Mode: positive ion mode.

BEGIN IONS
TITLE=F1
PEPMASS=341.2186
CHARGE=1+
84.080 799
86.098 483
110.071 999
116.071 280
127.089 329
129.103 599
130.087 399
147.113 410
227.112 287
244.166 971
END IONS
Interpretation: Likely formula C16H28N4O4 ([M+H]+, ion C16H29N4O4+). Estimated probability 0.93. RT = 63 s.
Peaks: 244.166 C11H22N3O3+ loss of C5H7NO | 147.113 C6H15N2O2+ | 130.087 C6H12NO2+ | 129.103 C6H13N2O+ | 116.071 C5H10NO2+ | 110.071 C5H8N3+ | 84.080 C5H10N+
Candidates for C16H28N4O4 [M+H]+, with the chance of each: prolylprolyllysine, NCCCCC(NC(=O)C1CCCN1C(=O)C1CCCN1)C(=O)O 0.23 | other 0.77

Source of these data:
Organism: Bacteroides finegoldii
Mass spectrometer: maXis
Preparation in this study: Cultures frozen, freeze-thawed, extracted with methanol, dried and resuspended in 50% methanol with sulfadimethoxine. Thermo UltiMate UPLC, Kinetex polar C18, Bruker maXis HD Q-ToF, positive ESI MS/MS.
Time: 72 h anaerobic incubation
Strain: Bacteroides finegoldii CL09T03C10
Method: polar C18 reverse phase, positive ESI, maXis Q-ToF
Material: bacterial culture
Medium: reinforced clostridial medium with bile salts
Extract: methanol
Dataset: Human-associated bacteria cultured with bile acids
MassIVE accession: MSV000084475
